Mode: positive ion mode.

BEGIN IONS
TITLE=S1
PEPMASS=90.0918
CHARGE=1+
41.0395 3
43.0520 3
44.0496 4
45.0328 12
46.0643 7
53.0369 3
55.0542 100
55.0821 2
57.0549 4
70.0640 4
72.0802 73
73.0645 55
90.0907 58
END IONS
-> Ion formula C4H12NO+; adduct and structure open. May be an in-source fragment. Retention 24.9 min.
Fragment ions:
- 45.0328 = C2H5O+
- 46.0643 = C2H8N+
- 55.0542 = C4H7+
- 72.0802 = C4H10N+
- 73.0645 = C4H9O+
- 90.0907 = C4H12NO+ (precursor)

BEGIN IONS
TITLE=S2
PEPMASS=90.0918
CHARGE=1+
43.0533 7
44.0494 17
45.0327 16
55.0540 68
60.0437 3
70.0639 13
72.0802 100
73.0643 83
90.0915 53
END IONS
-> Ion C4H12NO+, likely [M+H]+ of C4H11NO; structure open. Likely class: Organonitrogen compounds. Retention 24.2 min.
Possible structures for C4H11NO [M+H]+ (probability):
- Dimethylethanolamine, CN(C)CCO, p=0.40
- 4-Amino-1-butanol, NCCCCO, p=0.09
- 3-aminobutan-2-ol, CC(N)C(C)O, p=0.04
- not listed, p=0.47
Fragment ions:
- 43.0533 = C3H7+
- 44.0494 = C2H6N+
- 45.0327 = C2H5O+
- 55.0540 = C4H7+
- 72.0802 = C4H10N+
- 73.0643 = C4H9O+
- 90.0915 = C4H12NO+ (precursor)

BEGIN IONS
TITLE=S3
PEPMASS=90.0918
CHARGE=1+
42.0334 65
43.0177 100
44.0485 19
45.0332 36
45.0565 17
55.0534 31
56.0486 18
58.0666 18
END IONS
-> Ion C4H12NO+, likely [M+H]+ of C4H11NO; structure open. Likely class: Organonitrogen compounds. Retention 24.3 min.
Possible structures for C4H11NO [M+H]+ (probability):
- Dimethylethanolamine, CN(C)CCO, p=0.35
- not listed, p=0.65
Fragment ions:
- 42.0334 = C2H4N+
- 43.0177 = C2H3O+
- 44.0485 = C2H6N+
- 45.0332 = C2H5O+
- 55.0534 = C4H7+
- 56.0486 = C3H6N+

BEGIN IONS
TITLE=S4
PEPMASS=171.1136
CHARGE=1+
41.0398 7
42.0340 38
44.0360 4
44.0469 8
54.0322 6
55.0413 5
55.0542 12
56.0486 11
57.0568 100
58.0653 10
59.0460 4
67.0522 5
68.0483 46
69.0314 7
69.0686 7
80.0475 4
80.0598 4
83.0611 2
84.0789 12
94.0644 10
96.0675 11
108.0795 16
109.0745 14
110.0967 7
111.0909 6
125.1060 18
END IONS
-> Ion formula C8H15N2O2+; adduct and structure open. Retention 24.5 min.
Fragment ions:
- 42.0340 = C2H4N+
- 55.0542 = C4H7+
- 56.0486 = C3H6N+
- 58.0653 = C3H8N+
- 94.0644 = C6H8N+
- 110.0967 = C7H12N+
- 111.0909 = C6H11N2+

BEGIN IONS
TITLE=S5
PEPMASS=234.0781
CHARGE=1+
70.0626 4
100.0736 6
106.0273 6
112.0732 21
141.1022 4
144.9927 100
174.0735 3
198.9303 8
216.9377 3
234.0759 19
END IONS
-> Ion C7H17NNaO4S+, likely [M+Na]+ of C7H17NO4S; structure open. Likely class: Organic sulfonic acids and derivatives. Retention 24.8 min.
Possible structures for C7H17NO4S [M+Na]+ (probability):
- C[N+](C)(CCO)CCCS(=O)(=O)[O-], p=0.46
- not listed, p=0.54
Fragment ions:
- 112.0732 = C4H11NNaO+
- 144.9927 = C3H6NaO3S+
- 234.0759 = C7H17NNaO4S+ (precursor)

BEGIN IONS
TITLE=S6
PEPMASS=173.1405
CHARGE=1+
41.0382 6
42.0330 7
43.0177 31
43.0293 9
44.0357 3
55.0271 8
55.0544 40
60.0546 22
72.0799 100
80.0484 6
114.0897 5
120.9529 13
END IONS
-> Ion C7H17N4O+, likely [M+H]+ of C7H16N4O; structure open. Retention 24.6 min.
Possible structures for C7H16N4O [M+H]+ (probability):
- Acetylagmatine, CC(=O)NCCCCNC(=N)N, p=0.21
- not listed, p=0.79
Fragment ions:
- 41.0382 = C3H5+
- 42.0330 = C2H4N+
- 43.0177 = C2H3O+
- 55.0544 = C4H7+
- 72.0799 = C4H10N+
- 80.0484 = C5H6N+

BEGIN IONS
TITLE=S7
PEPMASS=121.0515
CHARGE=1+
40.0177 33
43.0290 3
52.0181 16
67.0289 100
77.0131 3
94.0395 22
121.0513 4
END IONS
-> C5H4N4, seen as [M+H]+. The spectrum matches Purine, c1ncc2nc[nH]c2n1 (MSI level 2). (Organoheterocyclic compounds / Imidazopyrimidines). Retention 24.6 min.
Fragment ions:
- 40.0177 = C2H2N+
- 52.0181 = C3H2N+
- 67.0289 = C3H3N2+
- 94.0395 = C4H4N3+
- 121.0513 = C5H5N4+ (precursor)

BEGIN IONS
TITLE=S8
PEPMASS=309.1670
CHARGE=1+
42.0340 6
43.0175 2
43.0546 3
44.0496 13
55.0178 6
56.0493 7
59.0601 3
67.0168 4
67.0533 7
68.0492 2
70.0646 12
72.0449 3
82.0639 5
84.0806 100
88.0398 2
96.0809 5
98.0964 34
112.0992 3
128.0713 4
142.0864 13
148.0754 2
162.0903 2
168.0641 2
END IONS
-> Ion C12H25N2O7+, likely [M+H]+ of C12H24N2O7; structure open. Likely class: Carboxylic acids and derivatives. Retention 24.0 min.
Possible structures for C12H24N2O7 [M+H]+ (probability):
- fructosyl-lysine, NC(CCCCNCC(=O)C(O)C(O)C(O)CO)C(=O)O, p=0.48
- NCCCCC(NCC1(O)OCC(O)C(O)C1O)C(=O)O, p=0.07
- e-Fructoselysine, NC(CCCCNCC1(O)OC(CO)C(O)C1O)C(=O)O, p=0.03
- not listed, p=0.42
Fragment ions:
- 42.0340 = C2H4N+
- 44.0496 = C2H6N+
- 55.0178 = C3H3O+
- 56.0493 = C3H6N+
- 67.0168 = C4H3O+
- 67.0533 = C5H7+
- 70.0646 = C4H8N+
- 84.0806 = C5H10N+
- 96.0809 = C6H10N+
- 98.0964 = C6H12N+
- 128.0713 = C6H10NO2+
- 142.0864 = C7H12NO2+

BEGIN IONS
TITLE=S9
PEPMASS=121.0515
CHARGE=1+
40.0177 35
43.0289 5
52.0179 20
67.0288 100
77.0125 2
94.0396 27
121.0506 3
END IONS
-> Putatively Purine (C5H4N4, [M+H]+): c1ncc2nc[nH]c2n1 Stereochemistry is not determined. Compound class: Organoheterocyclic compounds / Imidazopyrimidines. Retention 24.1 min.
Fragment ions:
- 40.0177 = C2H2N+
- 52.0179 = C3H2N+
- 67.0288 = C3H3N2+
- 94.0396 = C4H4N3+
- 121.0506 = C5H5N4+ (precursor)

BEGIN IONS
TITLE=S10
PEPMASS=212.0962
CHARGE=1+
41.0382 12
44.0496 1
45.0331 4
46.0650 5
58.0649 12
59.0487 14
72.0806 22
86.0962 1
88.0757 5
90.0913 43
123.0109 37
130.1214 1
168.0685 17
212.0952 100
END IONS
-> Ion formula C7H18NO4S+; adduct and structure open. Likely class: Organic sulfonic acids and derivatives. Retention 24.4 min.
Fragment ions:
- 41.0382 = C3H5+
- 45.0331 = C2H5O+
- 46.0650 = C2H8N+
- 58.0649 = C3H8N+
- 59.0487 = C3H7O+
- 72.0806 = C4H10N+
- 88.0757 = C4H10NO+
- 90.0913 = C4H12NO+
- 123.0109 = C3H7O3S+
- 168.0685 = C5H14NO3S+
- 212.0952 = C7H18NO4S+ (precursor)

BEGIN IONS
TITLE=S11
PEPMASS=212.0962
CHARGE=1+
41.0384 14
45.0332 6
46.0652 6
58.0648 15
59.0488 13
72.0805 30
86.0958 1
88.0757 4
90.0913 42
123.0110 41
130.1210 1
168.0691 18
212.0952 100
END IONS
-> Ion formula C7H18NO4S+; adduct and structure open. Likely class: Organic sulfonic acids and derivatives. Retention 24.4 min.
Fragment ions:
- 41.0384 = C3H5+
- 45.0332 = C2H5O+
- 46.0652 = C2H8N+
- 58.0648 = C3H8N+
- 59.0488 = C3H7O+
- 72.0805 = C4H10N+
- 88.0757 = C4H10NO+
- 90.0913 = C4H12NO+
- 123.0110 = C3H7O3S+
- 168.0691 = C5H14NO3S+
- 212.0952 = C7H18NO4S+ (precursor)

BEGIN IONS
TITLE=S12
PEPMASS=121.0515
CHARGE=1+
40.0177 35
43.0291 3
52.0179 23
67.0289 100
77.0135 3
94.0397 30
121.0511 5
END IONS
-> Neutral formula C5H4N4 ([M+H]+); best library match Purine, SMILES n1cnc2[nH]cnc2c1. No standard was run, so an isomer is possible. (Imidazopyrimidines). Retention 24.1 min.
Fragment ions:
- 40.0177 = C2H2N+
- 52.0179 = C3H2N+
- 67.0289 = C3H3N2+
- 94.0397 = C4H4N3+
- 121.0511 = C5H5N4+ (precursor)

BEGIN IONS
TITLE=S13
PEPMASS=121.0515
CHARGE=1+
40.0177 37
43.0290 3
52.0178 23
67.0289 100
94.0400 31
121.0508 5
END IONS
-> Putatively Purine (C5H4N4, [M+H]+): c1ncc2nc[nH]c2n1 No standard was run, so an isomer is possible. Compound class: Organoheterocyclic compounds / Imidazopyrimidines. Retention 24.6 min.
Fragment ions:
- 40.0177 = C2H2N+
- 52.0178 = C3H2N+
- 67.0289 = C3H3N2+
- 94.0400 = C4H4N3+
- 121.0508 = C5H5N4+ (precursor)

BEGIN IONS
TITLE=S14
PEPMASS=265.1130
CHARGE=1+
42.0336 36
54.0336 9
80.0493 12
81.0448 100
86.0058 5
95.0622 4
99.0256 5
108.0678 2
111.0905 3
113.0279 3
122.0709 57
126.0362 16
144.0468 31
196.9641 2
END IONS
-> Thiamine, C12H17N4OS, [M]+, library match (level 2). SMILES Cc1ncc(C[n+]2csc(CCO)c2C)c(=N)[nH]1. Class: Organoheterocyclic compounds > Diazines. Retention 24.0 min.
Fragment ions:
- 42.0336 = C2H4N+
- 54.0336 = C3H4N+
- 80.0493 = C5H6N+
- 81.0448 = C4H5N2+
- 99.0256 = C5H7S+
- 122.0709 = C6H8N3+
- 126.0362 = C6H8NS+
- 144.0468 = C6H10NOS+

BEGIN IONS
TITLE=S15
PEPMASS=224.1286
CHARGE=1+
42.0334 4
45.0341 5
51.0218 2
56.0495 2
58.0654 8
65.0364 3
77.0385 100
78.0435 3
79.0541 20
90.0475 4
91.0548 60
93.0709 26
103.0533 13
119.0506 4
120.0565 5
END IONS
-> Ion formula C12H18NO3+; adduct and structure open. Retention 24.6 min.
Fragment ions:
- 45.0341 = C2H5O+
- 58.0654 = C3H8N+
- 77.0385 = C6H5+
- 79.0541 = C6H7+
- 91.0548 = C7H7+
- 103.0533 = C8H7+

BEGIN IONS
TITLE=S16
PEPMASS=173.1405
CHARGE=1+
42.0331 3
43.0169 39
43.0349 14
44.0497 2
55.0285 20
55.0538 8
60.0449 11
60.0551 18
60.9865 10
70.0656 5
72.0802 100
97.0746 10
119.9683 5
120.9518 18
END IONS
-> Ion C7H17N4O+, likely [M+H]+ of C7H16N4O; structure open. Retention 24.5 min.
Possible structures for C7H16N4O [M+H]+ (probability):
- Acetylagmatine, CC(=O)NCCCCNC(=N)N, p=0.21
- not listed, p=0.79
Fragment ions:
- 43.0169 = C2H3O+
- 55.0285 = C2H3N2+
- 55.0538 = C4H7+
- 60.0449 = C2H6NO+
- 70.0656 = C4H8N+
- 72.0802 = C4H10N+

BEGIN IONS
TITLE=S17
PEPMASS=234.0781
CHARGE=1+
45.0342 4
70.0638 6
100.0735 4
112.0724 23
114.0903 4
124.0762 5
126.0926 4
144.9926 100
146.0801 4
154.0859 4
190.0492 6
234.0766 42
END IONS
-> Ion C7H17NNaO4S+, likely [M+Na]+ of C7H17NO4S; structure open. Likely class: Organic sulfonic acids and derivatives. Retention 24.3 min.
Possible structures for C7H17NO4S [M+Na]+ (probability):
- C[N+](C)(CCO)CCCS(=O)(=O)[O-], p=0.46
- not listed, p=0.54
Fragment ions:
- 45.0342 = C2H5O+
- 112.0724 = C4H11NNaO+
- 124.0762 = C7H10NO+
- 144.9926 = C3H6NaO3S+
- 146.0801 = C6H12NO3+
- 234.0766 = C7H17NNaO4S+ (precursor)

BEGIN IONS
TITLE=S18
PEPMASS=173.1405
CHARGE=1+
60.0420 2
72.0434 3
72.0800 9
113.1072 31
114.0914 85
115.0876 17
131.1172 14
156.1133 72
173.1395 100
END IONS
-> Acetylagmatine, C7H16N4O, [M+H]+, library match (level 2). SMILES CC(=O)NCCCCN=C(N)N. Retention 24.5 min.
Fragment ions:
- 113.1072 = C6H13N2+
- 114.0914 = C6H12NO+
- 131.1172 = C6H15N2O+
- 156.1133 = C7H14N3O+
- 173.1395 = C7H17N4O+ (precursor)

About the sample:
Organism: Mus musculus
MS platform: Agilent 6545 series quadrupole
Time: day 14
Strain: C57BL/6
Material: feces
Mouse group: A
Study: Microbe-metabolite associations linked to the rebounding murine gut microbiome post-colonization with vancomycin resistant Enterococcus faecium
